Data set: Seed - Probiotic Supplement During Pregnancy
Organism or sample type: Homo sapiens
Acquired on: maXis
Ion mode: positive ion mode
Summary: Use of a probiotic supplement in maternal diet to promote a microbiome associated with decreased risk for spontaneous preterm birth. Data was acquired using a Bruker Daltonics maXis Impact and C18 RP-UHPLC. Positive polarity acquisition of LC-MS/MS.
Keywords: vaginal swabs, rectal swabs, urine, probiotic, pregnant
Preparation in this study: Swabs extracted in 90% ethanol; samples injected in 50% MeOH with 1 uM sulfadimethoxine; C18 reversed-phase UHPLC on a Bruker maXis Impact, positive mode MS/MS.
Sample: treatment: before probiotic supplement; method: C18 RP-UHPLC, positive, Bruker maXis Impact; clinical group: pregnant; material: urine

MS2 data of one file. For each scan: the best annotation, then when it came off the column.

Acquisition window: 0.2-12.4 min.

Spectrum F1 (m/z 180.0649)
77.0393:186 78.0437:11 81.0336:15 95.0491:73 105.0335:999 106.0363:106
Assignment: Ion formula C9H10NO3+; adduct and structure open. Class: Benzene and substituted derivatives. RT = 1.6 min.
Fragment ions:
  77.0393 = C6H5+ loss of C3H5NO3
  95.0491 = C6H7O+ loss of C3H3NO2
  105.0335 = C7H5O+ loss of C2H5NO2

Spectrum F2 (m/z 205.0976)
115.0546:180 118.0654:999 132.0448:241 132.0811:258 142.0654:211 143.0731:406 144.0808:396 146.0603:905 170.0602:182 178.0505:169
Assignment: Putatively Tryptophan (C11H12N2O2, [M+H]+): NC(Cc1c[nH]c2ccccc12)C(=O)O. RT = 1.1 min.
Fragment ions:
  115.0546 = C9H7+ loss of C2H6N2O2
  118.0654 = C8H8N+ loss of C3H5NO2
  132.0811 = C9H10N+ loss of C2H3NO2
  142.0654 = C10H8N+ loss of CH5NO2
  143.0731 = C10H9N+•
  144.0808 = C10H10N+ loss of CH3NO2
  146.0603 = C9H8NO+ loss of C2H5NO
  170.0602 = C11H8NO+ loss of H2O + NH3

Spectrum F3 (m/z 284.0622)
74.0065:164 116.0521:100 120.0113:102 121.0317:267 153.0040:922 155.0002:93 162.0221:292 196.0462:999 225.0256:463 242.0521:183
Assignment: C9H18NO5S2+; most likely C9H17NO5S2 as [M+H]+. No structure assigned. RT = 1.0 min.
Ranked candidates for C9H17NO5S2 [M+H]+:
  CC(=O)NC(CSCCCS(C)(=O)=O)C(=O)O (in silico) (0.17)
  other (0.83)
Fragment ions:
  74.0065 = C2H4NS+
  120.0113 = C3H6NO2S+ loss of C6H12O3S
  121.0317 = C4H9O2S+ loss of C5H9NO3S
  153.0040 = C4H9O2S2+ loss of C5H9NO3
  162.0221 = C5H8NO3S+ loss of C4H10O2S
  196.0462 = C6H14NO2S2+ loss of C3H4O3
  225.0256 = C7H13O4S2+ loss of C2H5NO
  242.0521 = C7H16NO4S2+ loss of C2H2O

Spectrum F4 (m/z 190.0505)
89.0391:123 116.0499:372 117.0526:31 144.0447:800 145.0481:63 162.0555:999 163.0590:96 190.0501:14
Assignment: [M+H]+ of Kynurenic acid (C10H7NO3); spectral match. O=C(O)c1cc(O)c2ccccc2n1 Isomers are not excluded. Belongs to Organoheterocyclic compounds / Quinolines and derivatives. RT = 1.4 min.
Fragment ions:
  89.0391 = C7H5+ loss of C3H3NO3
  116.0499 = C8H6N+ loss of C2H2O3
  144.0447 = C9H6NO+ loss of CH2O2
  162.0555 = C9H8NO2+ loss of CO
  190.0501 = C10H8NO3+ precursor

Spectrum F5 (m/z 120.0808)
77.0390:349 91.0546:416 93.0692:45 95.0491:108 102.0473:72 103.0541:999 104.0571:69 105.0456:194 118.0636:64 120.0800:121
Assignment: Ion formula C8H10N+; adduct and structure open. RT = 0.5 min.
Fragment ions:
  77.0390 = C6H5+ loss of C2H5N
  91.0546 = C7H7+ loss of CH3N
  93.0692 = C7H9+ loss of HCN
  103.0541 = C8H7+ loss of NH3
  120.0800 = C8H10N+ precursor

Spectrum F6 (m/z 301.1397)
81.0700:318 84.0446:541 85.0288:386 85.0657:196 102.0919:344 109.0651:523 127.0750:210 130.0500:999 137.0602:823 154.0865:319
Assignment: C13H21N2O6+; most likely C13H20N2O6 as [M+H]+. No structure assigned. Class: Carboxylic acids and derivatives. RT = 1.1 min.
Fragment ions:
  81.0700 = C6H9+
  84.0446 = C4H6NO+
  85.0288 = C4H5O2+
  85.0657 = C5H9O+
  102.0919 = C5H12NO+ loss of C8H9NO5
  109.0651 = C7H9O+ loss of C6H12N2O5
  127.0750 = C7H11O2+ loss of C6H10N2O4
  130.0500 = C5H8NO3+ loss of C8H13NO3
  137.0602 = C8H9O2+ loss of C5H12N2O4
  154.0865 = C8H12NO2+ loss of C5H9NO4

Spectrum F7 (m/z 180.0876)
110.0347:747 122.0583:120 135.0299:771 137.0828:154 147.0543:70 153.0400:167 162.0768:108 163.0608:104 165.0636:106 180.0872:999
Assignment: C7H10N5O+; most likely C7H9N5O as [M+H]+. No structure assigned. Class: Imidazopyrimidines. RT = 0.8 min.
Ranked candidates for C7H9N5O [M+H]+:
  CN(C)c1nc2nc[nH]c2c(=O)[nH]1 (0.32)
  other (0.68)
Fragment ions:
  110.0347 = C4H4N3O+ loss of C3H6N2
  122.0583 = C5H6N4+•
  135.0299 = C5H3N4O+ loss of C2H7N
  137.0828 = C6H9N4+ loss of HNCO
  180.0872 = C7H10N5O+ precursor

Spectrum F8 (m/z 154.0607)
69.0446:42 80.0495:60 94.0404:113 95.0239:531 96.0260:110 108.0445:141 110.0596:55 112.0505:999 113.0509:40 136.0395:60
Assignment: C6H8N3O2+; most likely C6H7N3O2 as [M+H]+. No structure assigned. RT = 0.6 min.
Ranked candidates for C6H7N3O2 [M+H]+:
  N-(2-oxo-1H-pyrimidin-6-yl)acetamide, CC(=O)Nc1ccnc(=O)[nH]1 (0.49)
  1-acetyl-4-aminopyrimidin-2-one, CC(=O)n1ccc(N)nc1=O (0.03)
  other (0.48)
Fragment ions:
  69.0446 = C3H5N2+ loss of C3H3NO2
  80.0495 = C5H6N+ loss of CH2N2O2
  94.0404 = C4H4N3+ loss of C2H4O2
  95.0239 = C4H3N2O+ loss of C2H5NO
  112.0505 = C4H6N3O+ loss of C2H2O

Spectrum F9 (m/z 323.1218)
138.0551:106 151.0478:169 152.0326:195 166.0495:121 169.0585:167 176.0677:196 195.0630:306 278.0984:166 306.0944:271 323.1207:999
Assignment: C13H20N2NaO6+; most likely C13H20N2O6 as [M+Na]+. No structure assigned. RT = 1.1 min.
Fragment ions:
  138.0551 = C7H8NO2+ loss of C6H12NNaO4
  151.0478 = C5H8N2NaO2+ loss of C8H12O4
  152.0326 = C5H7NNaO3+ loss of C8H13NO3
  166.0495 = C8H8NO3+ loss of C5H12NNaO3
  169.0585 = C5H10N2NaO3+ loss of C8H10O3
  195.0630 = C8H12NaO4+ loss of C5H8N2O2
  306.0944 = C13H17NNaO6+ loss of NH3
  323.1207 = C13H20N2NaO6+ precursor

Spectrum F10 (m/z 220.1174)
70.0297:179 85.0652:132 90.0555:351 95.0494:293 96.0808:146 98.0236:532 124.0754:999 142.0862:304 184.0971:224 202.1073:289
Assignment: C9H17NO5, [M+H]+: pantothenic acid or an isomer (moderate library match). CC(C)(CO)C(O)C(=O)NCCC(=O)O. (Organic oxygen compounds > Organooxygen compounds). RT = 0.7 min.
Fragment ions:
  70.0297 = C3H4NO+ loss of C6H14O4
  85.0652 = C5H9O+ loss of C4H9NO4
  90.0555 = C3H8NO2+ loss of C6H10O3
  95.0494 = C6H7O+ loss of C3H11NO4
  96.0808 = C6H10N+ loss of C3H8O5
  98.0236 = C4H4NO2+ loss of C5H14O3
  124.0754 = C7H10NO+ loss of C2H8O4
  142.0862 = C7H12NO2+ loss of C2H6O3
  184.0971 = C9H14NO3+ loss of 2 H2O
  202.1073 = C9H16NO4+ loss of H2O

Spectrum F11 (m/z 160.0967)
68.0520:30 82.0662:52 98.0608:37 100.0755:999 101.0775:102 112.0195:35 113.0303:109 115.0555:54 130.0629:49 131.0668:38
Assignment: C7H14NO3+; most likely C7H13NO3 as [M+H]+. No structure assigned. RT = 0.6 min.
Ranked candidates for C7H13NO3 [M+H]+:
  C2:0 N-Acyl 5-aminovaleric acid, CC(=O)NCCCCC(=O)O (0.37)
  3-morpholin-4-ylpropanoic acid, O=C(O)CCN1CCOCC1 (0.04)
  other (0.59)
Fragment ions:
  82.0662 = C5H8N+ loss of C2H6O3
  100.0755 = C5H10NO+ loss of C2H4O2

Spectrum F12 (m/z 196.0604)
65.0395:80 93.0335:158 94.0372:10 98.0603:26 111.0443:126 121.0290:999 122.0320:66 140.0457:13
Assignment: Ion formula C9H10NO4+; adduct and structure open. RT = 0.9 min.
Fragment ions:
  65.0395 = C5H5+ loss of C4H5NO4
  93.0335 = C6H5O+ loss of C3H5NO3
  111.0443 = C6H7O2+ loss of C3H3NO2
  121.0290 = C7H5O2+ loss of C2H5NO2

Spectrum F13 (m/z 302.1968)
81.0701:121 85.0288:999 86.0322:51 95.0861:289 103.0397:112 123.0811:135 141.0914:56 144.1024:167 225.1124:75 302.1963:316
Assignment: Lipid: CAR 8:1;O (C15H27NO5, [M+H]+). Only the carbons, unsaturation and extra oxygens of the chain are known. RT = 1.3 min.
Fragment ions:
  81.0701 = C6H9+
  85.0288 = C4H5O2+
  95.0861 = C7H11+
  103.0397 = C4H7O3+ loss of C11H21NO2
  123.0811 = C8H11O+ loss of C7H17NO4
  141.0914 = C8H13O2+ loss of C7H15NO3
  144.1024 = C7H14NO2+ loss of C8H14O3
  225.1124 = C12H17O4+ loss of C3H11NO
  302.1963 = C15H28NO5+ precursor

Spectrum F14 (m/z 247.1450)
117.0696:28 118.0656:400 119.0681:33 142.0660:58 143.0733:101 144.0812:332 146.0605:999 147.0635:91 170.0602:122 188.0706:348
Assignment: Ion formula C14H19N2O2+; adduct and structure open. RT = 1.6 min.
Fragment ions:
  118.0656 = C8H8N+ loss of C6H11NO2
  142.0660 = C10H8N+ loss of C4H11NO2
  143.0733 = C10H9N+•
  144.0812 = C10H10N+ loss of C4H9NO2
  146.0605 = C9H8NO+ loss of C5H11NO
  170.0602 = C11H8NO+ loss of C3H11NO
  188.0706 = C11H10NO2+ loss of C3H9N

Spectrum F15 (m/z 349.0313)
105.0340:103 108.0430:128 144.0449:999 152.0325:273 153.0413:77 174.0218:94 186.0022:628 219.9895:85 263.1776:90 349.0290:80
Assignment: C10H18N2NaO4S3+; most likely C10H18N2O4S3 as [M+Na]+. No structure assigned. Class: Carboxylic acids and derivatives. RT = 1.7 min.
Ranked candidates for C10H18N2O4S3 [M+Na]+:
  CC(=O)NC(CSC(S)=NCCC[S+](C)[O-])C(=O)O (0.48)
  other (0.52)
Fragment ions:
  105.0340 = C7H5O+
  108.0430 = C4H7NNaO+
  152.0325 = C5H7NNaO3+ loss of C5H11NOS3
  153.0413 = C5H13OS2+ loss of C5H5N2NaO3S
  174.0218 = C6H8NO3S+ loss of C4H10NNaOS2
  219.9895 = C5H11NNaOS3+ loss of C5H7NO3
  349.0290 = C10H18N2NaO4S3+ precursor

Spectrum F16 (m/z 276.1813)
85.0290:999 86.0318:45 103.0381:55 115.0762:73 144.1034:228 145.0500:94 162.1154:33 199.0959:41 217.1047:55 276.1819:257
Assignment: Level 3: CAR 6:0;O | C13H25NO5 | [M+H]+. Only the carbons, unsaturation and extra oxygens of the chain are known. RT = 1.3 min.
Fragment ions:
  85.0290 = C4H5O2+ loss of C9H21NO3
  115.0762 = C6H11O2+ loss of C7H15NO3
  145.0500 = C6H9O4+ loss of C7H17NO
  276.1819 = C13H26NO5+ precursor

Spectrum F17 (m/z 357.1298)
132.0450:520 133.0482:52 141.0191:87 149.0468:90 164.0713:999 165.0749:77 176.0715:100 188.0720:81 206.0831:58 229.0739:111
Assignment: C15H21N2O8+; most likely C15H17NO8 as [M+NH4]+. No structure assigned. RT = 1.5 min.
Ranked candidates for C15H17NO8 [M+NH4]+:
  6-Hydroxy-5-methoxyindole glucuronide, COc1cc2cc[nH]c2cc1OC1OC(C(=O)O)C(O)C(O)C1O (0.10)
  5-Hydroxy-6-methoxyindole glucuronide, COc1cc2[nH]ccc2cc1OC1OC(C(=O)O)C(O)C(O)C1O (0.04)
  other (0.86)
Fragment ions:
  132.0450 = C8H6NO+
  141.0191 = C6H5O4+
  164.0713 = C9H10NO2+ loss of C6H11NO6
  176.0715 = C10H10NO2+ loss of C5H11NO6
  188.0720 = C11H10NO2+ loss of C4H11NO6
  229.0739 = C13H11NO3+•

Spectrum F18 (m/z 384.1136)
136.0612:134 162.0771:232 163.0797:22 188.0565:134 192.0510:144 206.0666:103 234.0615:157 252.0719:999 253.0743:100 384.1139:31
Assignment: [M+H]+ of C14H17N5O8: S-N6-succinyladenosine, O=C(O)CC(Nc1ncnc2c1ncn2C1OC(CO)C(O)C1O)C(=O)O. RT = 0.7 min.
Ranked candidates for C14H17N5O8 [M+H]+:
  S-N6-succinyladenosine, O=C(O)CC(Nc1ncnc2c1ncn2C1OC(CO)C(O)C1O)C(=O)O (0.96)
  other (0.04)
Fragment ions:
  192.0510 = C6H10NO6+ loss of C8H8N4O2
  206.0666 = C7H12NO6+ loss of C7H6N4O2
  234.0615 = C8H12NO7+ loss of C6H6N4O
  252.0719 = C8H14NO8+ loss of C6H4N4
  384.1139 = C14H18N5O8+ precursor

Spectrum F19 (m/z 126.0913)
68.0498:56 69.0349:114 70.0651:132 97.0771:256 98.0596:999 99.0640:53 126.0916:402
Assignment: Ion formula C7H12NO+; adduct and structure open. RT = 0.9 min.
Ranked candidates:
  1-(3-hydroxypropyl)pyrrolidin-2-one, O=C1CCCN1CCCO as [M+H-H2O]+ (0.34)
  1-prop-2-enylpyrrolidin-2-one, C=CCN1CCCC1=O as [M+H]+ (0.03)
  other (0.63)
Fragment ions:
  68.0498 = C4H6N+ loss of C3H6O
  70.0651 = C4H8N+ loss of C3H4O
  98.0596 = C5H8NO+ loss of C2H4
  126.0916 = C7H12NO+ precursor

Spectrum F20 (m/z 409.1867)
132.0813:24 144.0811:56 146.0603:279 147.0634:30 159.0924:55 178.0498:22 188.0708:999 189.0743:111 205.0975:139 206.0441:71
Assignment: Ion formula C22H25N4O4+; adduct and structure open. Class: Indoles and derivatives. RT = 1.1 min.
Ranked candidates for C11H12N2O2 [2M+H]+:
  Tryptophan, NC(Cc1c[nH]c2ccccc12)C(=O)O (0.30)
  other (0.70)
Fragment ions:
  144.0811 = C10H10N+
  146.0603 = C9H8NO+
  159.0924 = C10H11N2+
  188.0708 = C11H10NO2+
  205.0975 = C11H13N2O2+

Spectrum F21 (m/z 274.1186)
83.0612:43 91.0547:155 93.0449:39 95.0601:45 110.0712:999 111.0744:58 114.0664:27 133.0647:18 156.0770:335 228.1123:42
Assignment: Level 2: C14H15N3O3 | [M+H]+ | O=C(Cc1ccccc1)NC(Cc1cnc[nH]1)C(=O)O Isomers are not excluded. RT = 1.0 min.
Fragment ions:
  83.0612 = C4H7N2+ loss of C10H9NO3
  91.0547 = C7H7+ benzyl/tropylium
  93.0449 = C5H5N2+ loss of C9H11NO3
  95.0601 = C5H7N2+ loss of C9H9NO3
  110.0712 = C5H8N3+ histidine immonium
  156.0770 = C6H10N3O2+ loss of C8H6O

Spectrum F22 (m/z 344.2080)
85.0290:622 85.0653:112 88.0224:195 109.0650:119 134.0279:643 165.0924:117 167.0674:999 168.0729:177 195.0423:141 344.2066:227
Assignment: Lipid: CAR 10:2;O2 (C17H29NO6, [M+H]+). RT = 1.4 min.
Fragment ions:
  85.0290 = C4H5O2+
  85.0653 = C5H9O+
  109.0650 = C7H9O+
  165.0924 = C10H13O2+ loss of C7H17NO4
  344.2066 = C17H30NO6+ precursor

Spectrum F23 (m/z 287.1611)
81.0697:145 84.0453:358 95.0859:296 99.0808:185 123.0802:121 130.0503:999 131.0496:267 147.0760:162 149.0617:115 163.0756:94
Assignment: C13H23N2O5+; most likely C13H22N2O5 as [M+H]+. No structure assigned. Class: Carboxylic acids and derivatives. RT = 1.3 min.
Fragment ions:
  81.0697 = C6H9+
  84.0453 = C4H6NO+
  95.0859 = C7H11+ loss of C6H12N2O5
  99.0808 = C6H11O+ loss of C7H12N2O4
  123.0802 = C8H11O+ loss of C5H12N2O4
  130.0503 = C5H8NO3+ loss of C8H15NO2
  131.0496 = C9H7O+ loss of C4H16N2O4
  147.0760 = C5H11N2O3+ loss of C8H12O2
  163.0756 = C10H11O2+ loss of C3H12N2O3

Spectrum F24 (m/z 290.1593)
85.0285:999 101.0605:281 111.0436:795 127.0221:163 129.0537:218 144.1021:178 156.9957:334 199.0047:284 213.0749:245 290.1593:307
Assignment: [M+H]+ of CAR 6:1;O2, C13H23NO6 (rule-based lipid annotation). RT = 0.6 min.
Fragment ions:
  85.0285 = C4H5O2+
  101.0605 = C5H9O2+ loss of C8H15NO4
  111.0436 = C6H7O2+ loss of C7H17NO4
  144.1021 = C7H14NO2+ loss of C6H10O4
  290.1593 = C13H24NO6+ precursor

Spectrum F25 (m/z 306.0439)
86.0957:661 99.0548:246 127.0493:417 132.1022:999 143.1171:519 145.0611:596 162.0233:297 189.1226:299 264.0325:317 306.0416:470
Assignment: C9H17NNaO5S2+; most likely C9H17NO5S2 as [M+Na]+. No structure assigned. Class: Carboxylic acids and derivatives. Another ion of the same compound would help confirm this. RT = 1.0 min.
Fragment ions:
  86.0957 = C5H12N+
  132.1022 = C6H14NO2+ loss of C3H3NaO3S2
  162.0233 = C5H8NO3S+ loss of C4H9NaO2S
  306.0416 = C9H17NNaO5S2+ precursor

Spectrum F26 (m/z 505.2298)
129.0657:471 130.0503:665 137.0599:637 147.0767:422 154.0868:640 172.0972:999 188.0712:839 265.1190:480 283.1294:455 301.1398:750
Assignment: C24H33N4O8+; most likely C24H32N4O8 as [M+H]+. No structure assigned. Class: Carboxylic acids and derivatives. RT = 1.2 min.
Fragment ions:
  129.0657 = C5H9N2O2+
  130.0503 = C5H8NO3+
  137.0599 = C8H9O2+
  147.0767 = C5H11N2O3+
  154.0868 = C8H12NO2+
  172.0972 = C8H14NO3+
  188.0712 = C11H10NO2+
  265.1190 = C13H17N2O4+
  283.1294 = C13H19N2O5+
  301.1398 = C13H21N2O6+

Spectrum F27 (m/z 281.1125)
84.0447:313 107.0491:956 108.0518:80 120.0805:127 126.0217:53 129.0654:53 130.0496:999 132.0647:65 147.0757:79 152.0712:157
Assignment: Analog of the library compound (NC(=O)CCC(NC(=O)CCc1ccccc1)C(=O)O); mass difference +1.9793, +O -CH2. Formula C13H16N2O5, [M+H]+. The scaffold is a hypothesis. RT = 0.7 min.
Fragment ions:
  84.0447 = C4H6NO+ loss of C9H11NO4
  107.0491 = C7H7O+ loss of C6H10N2O4
  129.0654 = C5H9N2O2+ loss of C8H8O3
  130.0496 = C5H8NO3+ loss of C8H9NO2
  152.0712 = C8H10NO2+ loss of C5H7NO3

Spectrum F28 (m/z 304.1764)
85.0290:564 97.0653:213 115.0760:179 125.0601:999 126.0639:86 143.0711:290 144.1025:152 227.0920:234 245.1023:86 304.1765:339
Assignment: Level 3: CAR 7:1;O2 | C14H25NO6 | [M+H]+. RT = 1.4 min.
Fragment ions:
  85.0290 = C4H5O2+
  97.0653 = C6H9O+
  115.0760 = C6H11O2+ loss of C8H15NO4
  125.0601 = C7H9O2+ loss of C7H17NO4
  143.0711 = C7H11O3+ loss of C7H15NO3
  144.1025 = C7H14NO2+ loss of C7H12O4
  227.0920 = C11H15O5+ loss of C3H11NO
  245.1023 = C11H17O6+ loss of C3H9N

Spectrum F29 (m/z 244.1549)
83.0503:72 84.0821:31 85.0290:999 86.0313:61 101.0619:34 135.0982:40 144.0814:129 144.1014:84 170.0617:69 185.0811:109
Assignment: Lipid: CAR 5:1 (C12H21NO4, [M+H]+). Double-bond position and branching are not determined. RT = 1.8 min.
Fragment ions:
  83.0503 = C5H7O+ loss of C7H15NO3
  85.0290 = C4H5O2+ loss of C8H17NO2
  144.0814 = C10H10N+ loss of C2H12O4
  144.1014 = C7H14NO2+ loss of C5H8O2
  185.0811 = C9H13O4+ loss of C3H9N
